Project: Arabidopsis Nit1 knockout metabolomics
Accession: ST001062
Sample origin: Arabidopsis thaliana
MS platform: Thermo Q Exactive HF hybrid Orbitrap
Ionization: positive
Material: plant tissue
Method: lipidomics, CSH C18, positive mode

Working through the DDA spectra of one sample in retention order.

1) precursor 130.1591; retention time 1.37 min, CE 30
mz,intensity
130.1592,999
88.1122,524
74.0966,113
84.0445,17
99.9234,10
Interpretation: The ion is C8H20N+. Class: Organonitrogen compounds. Confidence 1.00.
Assigned peaks: 130.1592 = precursor; 88.1122 = C5H14N+; 74.0966 = C4H12N+

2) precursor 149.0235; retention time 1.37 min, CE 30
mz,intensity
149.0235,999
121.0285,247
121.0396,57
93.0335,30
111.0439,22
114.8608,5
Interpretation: The ion is C8H5O3+. Confidence 1.00.
Assigned peaks: 149.0235 = precursor; 121.0285 = C7H5O2+; 93.0335 = C6H5O+

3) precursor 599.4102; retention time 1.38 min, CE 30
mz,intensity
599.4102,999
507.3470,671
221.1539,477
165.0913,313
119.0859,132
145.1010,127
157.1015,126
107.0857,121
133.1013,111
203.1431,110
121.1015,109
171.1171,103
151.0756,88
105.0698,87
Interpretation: The ion is C40H55O4+. Confidence 0.99.
Assigned peaks: 599.4102 = precursor; 507.3470 = C33H47O4+; 221.1539 = C14H21O2+; 203.1431 = C14H19O+; 171.1171 = C13H15+; 165.0913 = C10H13O2+; 157.1015 = C12H13+; 151.0756 = C9H11O2+; 145.1010 = C11H13+; 133.1013 = C10H13+; 121.1015 = C9H13+; 119.0859 = C9H11+; 107.0857 = C8H11+; 105.0698 = C8H9+

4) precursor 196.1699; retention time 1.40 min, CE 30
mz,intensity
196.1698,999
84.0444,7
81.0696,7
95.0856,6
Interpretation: The ion is C12H22NO+. Confidence 1.00.
Assigned peaks: 196.1698 = precursor; 95.0856 = C7H11+; 84.0444 = C4H6NO+; 81.0696 = C6H9+

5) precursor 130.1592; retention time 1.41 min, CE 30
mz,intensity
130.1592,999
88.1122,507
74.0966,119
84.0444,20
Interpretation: The ion is C8H20N+. Class: Organonitrogen compounds. Confidence 1.00.
Assigned peaks: 130.1592 = precursor; 88.1122 = C5H14N+; 74.0966 = C4H12N+

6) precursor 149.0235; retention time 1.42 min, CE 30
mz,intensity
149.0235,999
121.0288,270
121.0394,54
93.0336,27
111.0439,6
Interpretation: The ion is C8H5O3+. Confidence 1.00.
Assigned peaks: 149.0235 = precursor; 121.0288 = C7H5O2+; 93.0336 = C6H5O+

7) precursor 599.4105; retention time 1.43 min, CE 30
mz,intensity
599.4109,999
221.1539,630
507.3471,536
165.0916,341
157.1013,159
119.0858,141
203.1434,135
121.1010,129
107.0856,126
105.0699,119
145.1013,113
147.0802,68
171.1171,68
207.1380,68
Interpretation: The ion is C40H55O4+. Class: Prenol lipids. Confidence 0.99.
Assigned peaks: 599.4109 = precursor; 507.3471 = C33H47O4+; 221.1539 = C14H21O2+; 207.1380 = C13H19O2+; 203.1434 = C14H19O+; 171.1171 = C13H15+; 165.0916 = C10H13O2+; 157.1013 = C12H13+; 147.0802 = C10H11O+; 145.1013 = C11H13+; 121.1010 = C9H13+; 119.0858 = C9H11+; 107.0856 = C8H11+; 105.0699 = C8H9+

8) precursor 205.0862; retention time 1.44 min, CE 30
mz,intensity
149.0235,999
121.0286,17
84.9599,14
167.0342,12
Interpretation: The ion is C12H13O3+. Confidence 1.00.
Assigned peaks: 149.0235 = C8H5O3+
Chance of each structure for C12H14O4 [M+H-H2O]+: 0.30 Diethyl phthalate, CCOC(=O)c1ccccc1C(=O)OCC; 0.70 other

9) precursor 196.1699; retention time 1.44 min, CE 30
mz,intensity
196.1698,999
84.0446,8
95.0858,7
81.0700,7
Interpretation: The ion is C12H22NO+. Confidence 1.00.
Assigned peaks: 196.1698 = precursor; 95.0858 = C7H11+; 84.0446 = C4H6NO+; 81.0700 = C6H9+

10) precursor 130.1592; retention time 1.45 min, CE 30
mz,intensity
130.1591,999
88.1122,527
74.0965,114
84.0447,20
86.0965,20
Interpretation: The ion is C8H20N+. Class: Organonitrogen compounds. Confidence 1.00.
Assigned peaks: 130.1591 = precursor; 88.1122 = C5H14N+; 74.0965 = C4H12N+

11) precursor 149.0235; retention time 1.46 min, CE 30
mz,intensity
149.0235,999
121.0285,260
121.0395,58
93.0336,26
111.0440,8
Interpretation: The ion is C8H5O3+. Confidence 1.00.
Assigned peaks: 149.0235 = precursor; 121.0285 = C7H5O2+; 93.0336 = C6H5O+

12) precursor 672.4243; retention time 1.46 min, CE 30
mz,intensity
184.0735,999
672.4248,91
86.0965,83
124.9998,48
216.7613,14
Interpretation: The ion is C35H63NO9P+. Class: Glycerophospholipids. Confidence 0.96.
Assigned peaks: 672.4248 = precursor; 184.0735 = C5H15NO4P+; 124.9998 = C2H6O4P+; 86.0965 = C5H12N+

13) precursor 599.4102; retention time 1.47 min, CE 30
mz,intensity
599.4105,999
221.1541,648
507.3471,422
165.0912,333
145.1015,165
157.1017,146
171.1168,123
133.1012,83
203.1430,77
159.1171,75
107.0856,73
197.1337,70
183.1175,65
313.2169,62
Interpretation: The ion is C40H55O4+. Class: Prenol lipids. Confidence 0.99.
Assigned peaks: 599.4105 = precursor; 507.3471 = C33H47O4+; 313.2169 = C21H29O2+; 221.1541 = C14H21O2+; 203.1430 = C14H19O+; 197.1337 = C15H17+; 183.1175 = C14H15+; 171.1168 = C13H15+; 165.0912 = C10H13O2+; 159.1171 = C12H15+; 157.1017 = C12H13+; 145.1015 = C11H13+; 133.1012 = C10H13+; 107.0856 = C8H11+

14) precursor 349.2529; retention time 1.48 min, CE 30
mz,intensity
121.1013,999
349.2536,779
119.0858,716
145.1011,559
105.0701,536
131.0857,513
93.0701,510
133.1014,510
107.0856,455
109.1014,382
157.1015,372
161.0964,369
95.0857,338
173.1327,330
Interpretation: No annotation.

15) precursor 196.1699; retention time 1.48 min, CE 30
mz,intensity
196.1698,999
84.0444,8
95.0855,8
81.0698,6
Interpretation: The ion is C12H22NO+. Confidence 1.00.
Assigned peaks: 196.1698 = precursor; 95.0855 = C7H11+; 84.0444 = C4H6NO+; 81.0698 = C6H9+

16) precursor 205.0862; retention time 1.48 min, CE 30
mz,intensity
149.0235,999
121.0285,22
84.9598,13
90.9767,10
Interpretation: The ion is C12H13O3+. Possibly formed in the source. Confidence 1.00.
Assigned peaks: 149.0235 = C8H5O3+

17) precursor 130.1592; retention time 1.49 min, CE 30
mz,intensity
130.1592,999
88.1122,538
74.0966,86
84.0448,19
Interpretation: The ion is C8H20N+. Class: Organonitrogen compounds. Confidence 1.00.
Assigned peaks: 130.1592 = precursor; 88.1122 = C5H14N+; 74.0966 = C4H12N+

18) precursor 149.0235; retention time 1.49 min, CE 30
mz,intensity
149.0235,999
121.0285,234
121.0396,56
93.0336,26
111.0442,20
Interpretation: The ion is C8H5O3+. Confidence 1.00.
Assigned peaks: 149.0235 = precursor; 121.0285 = C7H5O2+; 93.0336 = C6H5O+

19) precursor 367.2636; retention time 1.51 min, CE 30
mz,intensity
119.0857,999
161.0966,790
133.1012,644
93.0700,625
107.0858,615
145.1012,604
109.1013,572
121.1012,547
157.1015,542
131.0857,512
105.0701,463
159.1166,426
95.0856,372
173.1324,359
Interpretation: The ion is C25H35O2+. Class: Prenol lipids. Confidence 0.99.
Assigned peaks: 173.1324 = C13H17+; 161.0966 = C11H13O+; 159.1166 = C12H15+; 157.1015 = C12H13+; 145.1012 = C11H13+; 133.1012 = C10H13+; 131.0857 = C10H11+; 121.1012 = C9H13+; 119.0857 = C9H11+; 109.1013 = C8H13+; 107.0858 = C8H11+; 105.0701 = C8H9+; 95.0856 = C7H11+; 93.0700 = C7H9+
Chance of each structure: 0.19 CC(C=O)=CC=CC=C(C)C=CC=C(C)C=CC1C(C)=CC(O)CC1(C)C as [M+H]+; 0.08 CC(C=O)=CC=CC=C(C)C=CC=C(C)C=CC1(O)C(C)(C)CCCC1(C)O as [M+H-H2O]+; 0.73 other

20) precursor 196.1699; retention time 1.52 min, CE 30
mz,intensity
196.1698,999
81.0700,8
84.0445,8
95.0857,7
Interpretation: The ion is C12H22NO+. Confidence 1.00.
Assigned peaks: 196.1698 = precursor; 95.0857 = C7H11+; 84.0445 = C4H6NO+; 81.0700 = C6H9+

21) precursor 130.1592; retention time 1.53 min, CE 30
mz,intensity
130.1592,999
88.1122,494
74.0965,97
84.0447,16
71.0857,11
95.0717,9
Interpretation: The ion is C8H20N+. Confidence 1.00.
Assigned peaks: 130.1592 = precursor; 88.1122 = C5H14N+; 74.0965 = C4H12N+

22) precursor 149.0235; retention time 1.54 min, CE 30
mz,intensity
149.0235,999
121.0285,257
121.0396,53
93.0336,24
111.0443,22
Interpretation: The ion is C8H5O3+. Confidence 1.00.
Assigned peaks: 149.0235 = precursor; 121.0285 = C7H5O2+; 93.0336 = C6H5O+

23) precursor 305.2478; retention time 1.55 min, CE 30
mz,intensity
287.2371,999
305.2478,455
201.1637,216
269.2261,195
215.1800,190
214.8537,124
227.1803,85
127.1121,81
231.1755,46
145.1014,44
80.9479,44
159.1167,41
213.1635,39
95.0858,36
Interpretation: Ion C20H33O2+, likely [M+H]+ of C20H32O2; structure open. Confidence 0.83.
Assigned peaks: 305.2478 = precursor; 287.2371 = C20H31O+; 269.2261 = C20H29+; 231.1755 = C16H23O+; 227.1803 = C17H23+; 215.1800 = C16H23+; 201.1637 = C15H21+; 159.1167 = C12H15+; 145.1014 = C11H13+; 127.1121 = C8H15O+

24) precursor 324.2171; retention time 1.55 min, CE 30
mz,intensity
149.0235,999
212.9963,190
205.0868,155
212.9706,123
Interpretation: The ion is C18H30NO4+. Class: Benzene and substituted derivatives. Confidence 0.92.
Assigned peaks: 149.0235 = C8H5O3+

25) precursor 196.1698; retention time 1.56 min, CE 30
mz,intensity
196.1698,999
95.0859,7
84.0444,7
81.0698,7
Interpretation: The ion is C12H22NO+. Confidence 1.00.
Assigned peaks: 196.1698 = precursor; 95.0859 = C7H11+; 84.0444 = C4H6NO+; 81.0698 = C6H9+

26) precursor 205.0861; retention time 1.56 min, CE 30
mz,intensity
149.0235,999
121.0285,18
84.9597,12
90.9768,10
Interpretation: The ion is C12H13O3+. Confidence 1.00.
Assigned peaks: 149.0235 = C8H5O3+
Chance of each structure for C12H14O4 [M+H-H2O]+: 0.27 Diethyl phthalate, CCOC(=O)c1ccccc1C(=O)OCC; 0.73 other

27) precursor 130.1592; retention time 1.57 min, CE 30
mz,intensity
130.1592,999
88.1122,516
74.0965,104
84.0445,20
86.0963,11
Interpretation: The ion is C8H20N+. Class: Organonitrogen compounds. Confidence 1.00.
Assigned peaks: 130.1592 = precursor; 88.1122 = C5H14N+; 74.0965 = C4H12N+

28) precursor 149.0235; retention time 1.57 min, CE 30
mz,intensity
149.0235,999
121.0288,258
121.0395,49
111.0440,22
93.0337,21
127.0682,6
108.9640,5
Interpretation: The ion is C8H5O3+. Confidence 1.00.
Assigned peaks: 149.0235 = precursor; 121.0288 = C7H5O2+; 93.0337 = C6H5O+

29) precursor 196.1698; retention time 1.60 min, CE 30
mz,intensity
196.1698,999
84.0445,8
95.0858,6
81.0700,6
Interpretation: The ion is C12H22NO+. Confidence 1.00.
Assigned peaks: 196.1698 = precursor; 95.0858 = C7H11+; 84.0445 = C4H6NO+; 81.0700 = C6H9+

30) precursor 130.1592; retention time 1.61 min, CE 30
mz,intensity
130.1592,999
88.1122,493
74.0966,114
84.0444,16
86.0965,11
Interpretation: The ion is C8H20N+. Class: Organonitrogen compounds. Confidence 1.00.
Assigned peaks: 130.1592 = precursor; 88.1122 = C5H14N+; 74.0966 = C4H12N+

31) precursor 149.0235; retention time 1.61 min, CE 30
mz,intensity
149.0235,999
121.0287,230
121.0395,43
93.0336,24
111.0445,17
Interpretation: The ion is C8H5O3+. Confidence 1.00.
Assigned peaks: 149.0235 = precursor; 121.0287 = C7H5O2+; 93.0336 = C6H5O+

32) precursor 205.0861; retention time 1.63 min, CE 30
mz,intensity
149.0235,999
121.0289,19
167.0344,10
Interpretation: The ion is C12H13O3+. Confidence 0.99.
Assigned peaks: 149.0235 = C8H5O3+

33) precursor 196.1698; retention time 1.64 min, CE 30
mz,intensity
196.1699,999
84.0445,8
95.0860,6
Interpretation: The ion is C12H22NO+. Confidence 0.99.
Assigned peaks: 196.1699 = precursor; 95.0860 = C7H11+; 84.0445 = C4H6NO+
